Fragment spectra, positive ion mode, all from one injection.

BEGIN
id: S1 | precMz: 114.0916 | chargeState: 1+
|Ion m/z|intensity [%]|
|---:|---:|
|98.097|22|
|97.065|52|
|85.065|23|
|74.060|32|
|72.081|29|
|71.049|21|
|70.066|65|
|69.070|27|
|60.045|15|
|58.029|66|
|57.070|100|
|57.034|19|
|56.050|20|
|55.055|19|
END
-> The ion is C6H12NO+. May be an in-source fragment. It comes off at 1.3 min.
Assigned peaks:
- m/z 97.065 C6H9O+ (NH3 lost)
- m/z 85.065 C5H9O+ (CH3N lost)
- m/z 74.060 C3H8NO+ (C3H4 lost)
- m/z 72.081 C4H10N+ (C2H2O lost)
- m/z 71.049 C4H7O+ (C2H5N lost)
- m/z 70.066 C4H8N+ (C2H4O lost)
- m/z 69.070 C5H9+ (CH3NO lost)
- m/z 60.045 C2H6NO+ (C4H6 lost)
- m/z 58.029 C2H4NO+ (C4H8 lost)
- m/z 57.070 C4H9+ (C2H3NO lost)
- m/z 57.034 C3H5O+ (C3H7N lost)
- m/z 56.050 C3H6N+ (C3H6O lost)
- m/z 55.055 C4H7+ (C2H5NO lost)

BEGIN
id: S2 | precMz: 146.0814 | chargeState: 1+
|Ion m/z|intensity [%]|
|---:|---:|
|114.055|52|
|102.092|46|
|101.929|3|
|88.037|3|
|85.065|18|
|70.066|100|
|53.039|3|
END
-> The ion is C6H12NO3+. It comes off at 1.3 min.
Assigned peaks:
- m/z 114.055 C5H8NO2+ (CH4O lost)
- m/z 102.092 C5H12NO+ (CO2 lost)
- m/z 85.065 C5H9O+ (CH3NO2 lost)
- m/z 70.066 C4H8N+ (C2H4O3 lost)

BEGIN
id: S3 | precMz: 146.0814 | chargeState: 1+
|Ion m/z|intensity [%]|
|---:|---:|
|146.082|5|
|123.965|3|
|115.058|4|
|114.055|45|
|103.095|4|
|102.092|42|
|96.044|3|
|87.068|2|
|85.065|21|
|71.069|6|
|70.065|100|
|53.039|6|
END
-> Likely formula C6H11NO3 ([M+H]+, ion C6H12NO3+). It comes off at 1.3 min.
Assigned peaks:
- m/z 146.082 precursor
- m/z 114.055 C5H8NO2+ (CH4O lost)
- m/z 102.092 C5H12NO+ (CO2 lost)
- m/z 85.065 C5H9O+ (CH3NO2 lost)
- m/z 70.065 C4H8N+ (C2H4O3 lost)
- m/z 53.039 C4H5+ (C2H7NO3 lost)

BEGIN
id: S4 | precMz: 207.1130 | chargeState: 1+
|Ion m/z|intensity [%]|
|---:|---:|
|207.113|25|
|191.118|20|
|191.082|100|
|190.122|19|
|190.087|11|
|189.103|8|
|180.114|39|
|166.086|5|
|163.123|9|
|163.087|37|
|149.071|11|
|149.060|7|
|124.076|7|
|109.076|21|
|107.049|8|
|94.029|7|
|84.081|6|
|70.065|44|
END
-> The ion is C11H15N2O2+. It comes off at 1.3 min.
Assigned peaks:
- m/z 207.113 precursor
- m/z 191.082 C10H11N2O2+ (CH4 lost)
- m/z 190.087 C11H12NO2+ (NH3 lost)
- m/z 189.103 C11H13N2O+ (H2O lost)
- m/z 166.086 C9H12NO2+ (C2H3N lost)
- m/z 163.123 C10H15N2+ (CO2 lost)
- m/z 163.087 C9H11N2O+ (C2H4O lost)
- m/z 149.071 C8H9N2O+ (C3H6O lost)
- m/z 149.060 C9H9O2+ (C2H6N2 lost)
- m/z 124.076 C7H10NO+ (C4H5NO lost)
- m/z 109.076 C6H9N2+ (C5H6O2 lost)
- m/z 107.049 C7H7O+
- m/z 94.029 C5H4NO+
- m/z 84.081 C5H10N+
- m/z 70.065 C4H8N+

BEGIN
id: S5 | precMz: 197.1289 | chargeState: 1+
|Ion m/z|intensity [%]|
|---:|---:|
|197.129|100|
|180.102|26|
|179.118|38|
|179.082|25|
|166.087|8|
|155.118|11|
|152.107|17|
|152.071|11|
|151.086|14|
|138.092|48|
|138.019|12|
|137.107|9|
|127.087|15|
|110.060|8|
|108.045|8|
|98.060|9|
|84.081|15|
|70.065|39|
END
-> The ion is C10H17N2O2+. It comes off at 1.3 min.
Assigned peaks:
- m/z 197.129 precursor
- m/z 180.102 C10H14NO2+ (NH3 lost)
- m/z 179.118 C10H15N2O+ (H2O lost)
- m/z 166.087 C9H12NO2+ (CH5N lost)
- m/z 155.118 C8H15N2O+ (C2H2O lost)
- m/z 152.107 C9H14NO+ (CH3NO lost)
- m/z 152.071 C8H10NO2+ (C2H7N lost)
- m/z 151.086 C8H11N2O+ (C2H6O lost)
- m/z 138.092 C8H12NO+ (C2H5NO lost)
- m/z 137.107 C8H13N2+ (C2H4O2 lost)
- m/z 127.087 C6H11N2O+ (C4H6O lost)
- m/z 110.060 C6H8NO+ (C4H9NO lost)
- m/z 108.045 C6H6NO+ (C4H11NO lost)
- m/z 98.060 C5H8NO+ (C5H9NO lost)
- m/z 84.081 C5H10N+
- m/z 70.065 C4H8N+

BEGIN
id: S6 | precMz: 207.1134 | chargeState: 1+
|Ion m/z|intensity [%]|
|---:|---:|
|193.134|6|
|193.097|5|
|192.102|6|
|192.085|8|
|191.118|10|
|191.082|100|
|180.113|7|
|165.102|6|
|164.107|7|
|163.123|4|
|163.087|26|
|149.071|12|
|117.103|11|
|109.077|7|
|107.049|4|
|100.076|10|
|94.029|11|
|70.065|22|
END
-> The ion is C11H15N2O2+. It comes off at 1.4 min.
Assigned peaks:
- m/z 193.097 C10H13N2O2+ (CH2 lost)
- m/z 191.082 C10H11N2O2+ (CH4 lost)
- m/z 165.102 C9H13N2O+ (C2H2O lost)
- m/z 164.107 C10H14NO+ (HNCO lost)
- m/z 163.087 C9H11N2O+ (C2H4O lost)
- m/z 149.071 C8H9N2O+ (C3H6O lost)
- m/z 109.077 C6H9N2+ (C5H6O2 lost)
- m/z 107.049 C7H7O+
- m/z 100.076 C5H10NO+
- m/z 94.029 C5H4NO+
- m/z 70.065 C4H8N+

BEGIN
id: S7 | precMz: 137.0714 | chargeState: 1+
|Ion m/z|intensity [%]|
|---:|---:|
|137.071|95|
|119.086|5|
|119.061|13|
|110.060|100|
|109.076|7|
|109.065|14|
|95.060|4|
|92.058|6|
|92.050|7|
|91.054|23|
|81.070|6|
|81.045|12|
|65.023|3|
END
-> The ion is C7H9N2O+. It comes off at 1.4 min.
Assigned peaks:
- m/z 137.071 precursor
- m/z 119.061 C7H7N2+ (H2O lost)
- m/z 110.060 C6H8NO+ (HCN lost)
- m/z 109.076 C6H9N2+ (CO lost)
- m/z 92.050 C6H6N+ (CH3NO lost)
- m/z 81.070 C6H9+ (CN2O lost)
- m/z 81.045 C4H5N2+ (C3H4O lost)

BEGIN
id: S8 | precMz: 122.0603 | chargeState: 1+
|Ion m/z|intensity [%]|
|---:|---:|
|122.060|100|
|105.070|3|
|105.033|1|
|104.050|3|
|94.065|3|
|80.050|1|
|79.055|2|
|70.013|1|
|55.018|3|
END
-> Likely formula C7H7NO ([M+H]+, ion C7H8NO+). It comes off at 1.4 min.
Assigned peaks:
- m/z 122.060 precursor
- m/z 105.033 C7H5O+ (NH3 lost)
- m/z 104.050 C7H6N+ (H2O lost)
- m/z 94.065 C6H8N+ (CO lost)
- m/z 80.050 C5H6N+ (C2H2O lost)
- m/z 79.055 C6H7+ (HNCO lost)
- m/z 55.018 C3H3O+ (C4H5N lost)

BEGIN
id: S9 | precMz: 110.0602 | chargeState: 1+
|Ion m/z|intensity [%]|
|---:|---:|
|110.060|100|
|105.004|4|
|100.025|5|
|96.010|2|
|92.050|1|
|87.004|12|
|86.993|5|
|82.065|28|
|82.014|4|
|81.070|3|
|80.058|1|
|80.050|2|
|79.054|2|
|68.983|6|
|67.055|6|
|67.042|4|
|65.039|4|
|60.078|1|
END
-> The ion is C6H8NO+. It comes off at 1.4 min.
Assigned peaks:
- m/z 110.060 precursor
- m/z 92.050 C6H6N+ (H2O lost)
- m/z 82.065 C5H8N+ (CO lost)
- m/z 80.050 C5H6N+ (CH2O lost)
- m/z 67.055 C5H7+ (HNCO lost)
- m/z 65.039 C5H5+ (CH3NO lost)

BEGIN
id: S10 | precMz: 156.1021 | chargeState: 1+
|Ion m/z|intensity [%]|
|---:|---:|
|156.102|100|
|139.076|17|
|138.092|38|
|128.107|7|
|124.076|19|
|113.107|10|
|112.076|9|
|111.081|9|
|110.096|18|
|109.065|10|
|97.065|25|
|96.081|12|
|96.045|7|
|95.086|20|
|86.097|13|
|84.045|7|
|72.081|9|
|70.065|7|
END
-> The ion is C8H14NO2+. It comes off at 1.4 min.
Assigned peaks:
- m/z 156.102 precursor
- m/z 139.076 C8H11O2+ (NH3 lost)
- m/z 138.092 C8H12NO+ (H2O lost)
- m/z 128.107 C7H14NO+ (CO lost)
- m/z 124.076 C7H10NO+ (CH4O lost)
- m/z 112.076 C6H10NO+ (C2H4O lost)
- m/z 111.081 C7H11O+ (CH3NO lost)
- m/z 110.096 C7H12N+ (CH2O2 lost)
- m/z 109.065 C7H9O+ (CH5NO lost)
- m/z 97.065 C6H9O+ (C2H5NO lost)
- m/z 96.081 C6H10N+ (C2H4O2 lost)
- m/z 96.045 C5H6NO+ (C3H8O lost)
- m/z 95.086 C7H11+ (CH3NO2 lost)
- m/z 86.097 C5H12N+ (C3H2O2 lost)
- m/z 84.045 C4H6NO+ (C4H8O lost)
- m/z 72.081 C4H10N+ (C4H4O2 lost)
- m/z 70.065 C4H8N+ (C4H6O2 lost)

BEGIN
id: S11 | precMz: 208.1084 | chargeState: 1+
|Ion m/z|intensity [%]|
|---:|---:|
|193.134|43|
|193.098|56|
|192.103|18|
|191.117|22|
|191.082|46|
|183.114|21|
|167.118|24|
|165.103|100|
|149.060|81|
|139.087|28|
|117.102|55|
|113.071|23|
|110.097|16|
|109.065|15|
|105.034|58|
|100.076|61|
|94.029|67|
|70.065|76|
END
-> The ion is C10H14N3O2+. It comes off at 1.4 min.
Assigned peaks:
- m/z 191.082 C10H11N2O2+ (NH3 lost)
- m/z 165.103 C9H13N2O+ (HNCO lost)
- m/z 149.060 C9H9O2+ (CH5N3 lost)
- m/z 139.087 C7H11N2O+ (C3H3NO lost)
- m/z 113.071 C5H9N2O+ (C5H5NO lost)
- m/z 110.097 C7H12N+ (C3H2N2O2 lost)
- m/z 109.065 C7H9O+ (C3H5N3O lost)
- m/z 105.034 C7H5O+
- m/z 100.076 C5H10NO+
- m/z 94.029 C5H4NO+
- m/z 70.065 C4H8N+
Chance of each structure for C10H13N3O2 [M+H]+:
- 1-(1H-pyrrole-2-carbonyl)pyrrolidine-2-carboxamide, NC(=O)C1CCCN1C(=O)c1ccc[nH]1 10%
- N-(2-oxopiperidin-3-yl)-1H-pyrrole-2-carboxamide, O=C(NC1CCCNC1=O)c1ccc[nH]1 7%
- none of these 83%

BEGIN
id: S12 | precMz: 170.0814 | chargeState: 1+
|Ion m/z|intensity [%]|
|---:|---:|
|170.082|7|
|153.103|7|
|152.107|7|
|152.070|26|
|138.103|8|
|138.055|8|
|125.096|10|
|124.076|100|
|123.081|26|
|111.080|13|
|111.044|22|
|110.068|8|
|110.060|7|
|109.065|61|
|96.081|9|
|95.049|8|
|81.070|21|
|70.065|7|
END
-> Likely formula C8H11NO3 ([M+H]+, ion C8H12NO3+). It comes off at 1.4 min.
Assigned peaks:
- m/z 170.082 precursor
- m/z 152.070 C8H10NO2+ (H2O lost)
- m/z 138.055 C7H8NO2+ (CH4O lost)
- m/z 124.076 C7H10NO+ (CH2O2 lost)
- m/z 111.080 C7H11O+ (CHNO2 lost)
- m/z 111.044 C6H7O2+ (C2H5NO lost)
- m/z 110.060 C6H8NO+ (C2H4O2 lost)
- m/z 109.065 C7H9O+ (CH3NO2 lost)
- m/z 96.081 C6H10N+ (C2H2O3 lost)
- m/z 95.049 C6H7O+ (C2H5NO2 lost)
- m/z 81.070 C6H9+ (C2H3NO3 lost)
- m/z 70.065 C4H8N+

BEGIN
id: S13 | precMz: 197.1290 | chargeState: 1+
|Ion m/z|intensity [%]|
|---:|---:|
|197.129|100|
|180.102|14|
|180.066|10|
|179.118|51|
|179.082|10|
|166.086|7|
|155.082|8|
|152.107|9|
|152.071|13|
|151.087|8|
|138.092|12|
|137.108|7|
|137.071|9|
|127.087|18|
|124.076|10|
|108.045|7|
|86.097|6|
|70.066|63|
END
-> The ion is C10H17N2O2+. It comes off at 1.4 min.
Assigned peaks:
- m/z 197.129 precursor
- m/z 180.102 C10H14NO2+ (NH3 lost)
- m/z 179.118 C10H15N2O+ (H2O lost)
- m/z 166.086 C9H12NO2+ (CH5N lost)
- m/z 155.082 C7H11N2O2+ (C3H6 lost)
- m/z 152.107 C9H14NO+ (CH3NO lost)
- m/z 152.071 C8H10NO2+ (C2H7N lost)
- m/z 151.087 C8H11N2O+ (C2H6O lost)
- m/z 138.092 C8H12NO+ (C2H5NO lost)
- m/z 137.108 C8H13N2+ (C2H4O2 lost)
- m/z 137.071 C7H9N2O+ (C3H8O lost)
- m/z 127.087 C6H11N2O+ (C4H6O lost)
- m/z 124.076 C7H10NO+ (C3H7NO lost)
- m/z 108.045 C6H6NO+ (C4H11NO lost)
- m/z 86.097 C5H12N+
- m/z 70.066 C4H8N+

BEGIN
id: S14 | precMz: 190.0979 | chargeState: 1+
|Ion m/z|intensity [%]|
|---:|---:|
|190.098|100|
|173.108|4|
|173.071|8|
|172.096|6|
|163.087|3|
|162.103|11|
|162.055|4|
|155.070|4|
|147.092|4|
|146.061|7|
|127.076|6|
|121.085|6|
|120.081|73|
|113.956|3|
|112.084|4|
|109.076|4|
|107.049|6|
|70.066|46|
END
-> The ion is C10H12N3O+. It comes off at 1.4 min.
Assigned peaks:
- m/z 190.098 precursor
- m/z 173.071 C10H9N2O+ (NH3 lost)
- m/z 163.087 C9H11N2O+ (HCN lost)
- m/z 162.103 C9H12N3+ (CO lost)
- m/z 147.092 C9H11N2+ (HNCO lost)
- m/z 146.061 C9H8NO+ (CH4N2 lost)
- m/z 120.081 C8H10N+ (C2H2N2O lost)
- m/z 109.076 C6H9N2+ (C4H3NO lost)
- m/z 107.049 C7H7O+ (C3H5N3 lost)
- m/z 70.066 C4H8N+

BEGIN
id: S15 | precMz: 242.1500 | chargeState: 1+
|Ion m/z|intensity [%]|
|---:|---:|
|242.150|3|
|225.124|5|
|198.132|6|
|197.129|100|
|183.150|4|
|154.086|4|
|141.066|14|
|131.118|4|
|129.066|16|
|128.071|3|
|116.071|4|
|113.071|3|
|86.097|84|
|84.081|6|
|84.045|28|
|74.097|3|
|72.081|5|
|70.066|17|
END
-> Likely formula C11H19N3O3 ([M+H]+, ion C11H20N3O3+). Likely class: Carboxylic acids and derivatives. It comes off at 1.4 min.
Assigned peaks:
- m/z 242.150 precursor
- m/z 225.124 C11H17N2O3+ (NH3 lost)
- m/z 197.129 C10H17N2O2+ (CH3NO lost)
- m/z 183.150 C10H19N2O+ (CHNO2 lost)
- m/z 154.086 C8H12NO2+ (C3H8N2O lost)
- m/z 141.066 C6H9N2O2+
- m/z 131.118 C6H15N2O+
- m/z 129.066 C5H9N2O2+
- m/z 116.071 C5H10NO2+
- m/z 86.097 C5H12N+
- m/z 84.081 C5H10N+
- m/z 84.045 C4H6NO+
- m/z 72.081 C4H10N+
- m/z 70.066 C4H8N+
Chance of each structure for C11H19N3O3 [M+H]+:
- CC(C)CC1NC(=O)C(CCC(N)=O)NC1=O 50%
- CC(C)CC(NC(=O)C1CCC(=O)N1)C(N)=O 14%
- none of these 36%

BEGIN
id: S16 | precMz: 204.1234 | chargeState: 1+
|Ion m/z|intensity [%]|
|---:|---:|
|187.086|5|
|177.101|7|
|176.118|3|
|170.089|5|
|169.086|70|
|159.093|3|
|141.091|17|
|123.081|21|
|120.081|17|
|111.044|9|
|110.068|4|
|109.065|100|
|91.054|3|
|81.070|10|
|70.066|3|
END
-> Likely formula C9H14O4 ([M+NH4]+, ion C9H18NO4+). Likely class: Lactones. It comes off at 1.5 min.
Assigned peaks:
- m/z 169.086 C9H13O3+ (H2O + NH3 lost)
- m/z 141.091 C8H13O2+ (CH5NO2 lost)
- m/z 123.081 C8H11O+ (CH7NO3 lost)
- m/z 111.044 C6H7O2+ (C3H11NO2 lost)
- m/z 109.065 C7H9O+ (C2H9NO3 lost)
- m/z 81.070 C6H9+
Chance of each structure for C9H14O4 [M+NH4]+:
- 3-(2,2-dimethyl-5-oxooxolan-3-yl)propanoic acid, CC1(C)OC(=O)CC1CCC(=O)O 6%
- 3-hydroxy-5,5-dimethyl-3-(2-oxopropyl)oxolan-2-one, CC(=O)CC1(O)CC(C)(C)OC1=O 4%
- none of these 90%

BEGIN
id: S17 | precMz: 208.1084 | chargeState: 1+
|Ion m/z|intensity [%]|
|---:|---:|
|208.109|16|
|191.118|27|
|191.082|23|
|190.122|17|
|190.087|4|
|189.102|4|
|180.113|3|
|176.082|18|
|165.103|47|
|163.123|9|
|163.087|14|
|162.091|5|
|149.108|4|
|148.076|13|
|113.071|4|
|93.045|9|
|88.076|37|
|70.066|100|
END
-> Tentative composition C10H14N3O2+. It comes off at 1.5 min.
Assigned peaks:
- m/z 208.109 precursor
- m/z 191.082 C10H11N2O2+ (NH3 lost)
- m/z 176.082 C9H10N3O+ (CH4O lost)
- m/z 165.103 C9H13N2O+ (HNCO lost)
- m/z 163.087 C9H11N2O+ (CH3NO lost)
- m/z 148.076 C9H10NO+ (CH4N2O lost)
- m/z 113.071 C5H9N2O+ (C5H5NO lost)
- m/z 93.045 C5H5N2+
- m/z 88.076 C4H10NO+
- m/z 70.066 C4H8N+

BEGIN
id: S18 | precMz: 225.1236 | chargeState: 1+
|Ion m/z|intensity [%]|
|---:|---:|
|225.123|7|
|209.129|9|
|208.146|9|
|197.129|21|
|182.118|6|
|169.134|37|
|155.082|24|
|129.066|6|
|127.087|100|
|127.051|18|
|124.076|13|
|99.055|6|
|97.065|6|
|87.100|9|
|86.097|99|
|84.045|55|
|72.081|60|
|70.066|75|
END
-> The ion is C11H17N2O3+. It comes off at 1.5 min.
Assigned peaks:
- m/z 225.123 precursor
- m/z 197.129 C10H17N2O2+ (CO lost)
- m/z 182.118 C10H16NO2+ (HNCO lost)
- m/z 169.134 C9H17N2O+ (C2O2 lost)
- m/z 155.082 C7H11N2O2+ (C4H6O lost)
- m/z 129.066 C5H9N2O2+ (C6H8O lost)
- m/z 127.087 C6H11N2O+ (C5H6O2 lost)
- m/z 127.051 C5H7N2O2+ (C6H10O lost)
- m/z 124.076 C7H10NO+
- m/z 99.055 C4H7N2O+
- m/z 97.065 C6H9O+
- m/z 86.097 C5H12N+
- m/z 84.045 C4H6NO+
- m/z 72.081 C4H10N+
- m/z 70.066 C4H8N+

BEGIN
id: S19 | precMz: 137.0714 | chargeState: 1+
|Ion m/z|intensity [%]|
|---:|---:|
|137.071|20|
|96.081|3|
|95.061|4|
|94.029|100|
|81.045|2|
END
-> The ion is C7H9N2O+. It comes off at 1.5 min.
Assigned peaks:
- m/z 137.071 precursor
- m/z 94.029 C5H4NO+ (C2H5N lost)

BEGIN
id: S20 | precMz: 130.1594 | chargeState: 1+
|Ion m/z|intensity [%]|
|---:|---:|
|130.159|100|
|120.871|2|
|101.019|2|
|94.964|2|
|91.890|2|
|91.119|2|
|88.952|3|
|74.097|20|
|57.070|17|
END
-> The ion is C8H20N+. Likely class: Organonitrogen compounds. It comes off at 1.5 min.
Assigned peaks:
- m/z 130.159 precursor
- m/z 74.097 C4H12N+ (C4H8 lost)
- m/z 57.070 C4H9+ (C4H11N lost)

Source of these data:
Organism or sample type: Homo sapiens
Acquired on: Q Exactive
Run details: method: C18 LC-MS/MS positive mode DDA, Q Exactive; material: tooth crown (enamel and dentin); treatment: peroxymonosulfate bleaching
Project: phase 3 300 human teeth samples
Keywords: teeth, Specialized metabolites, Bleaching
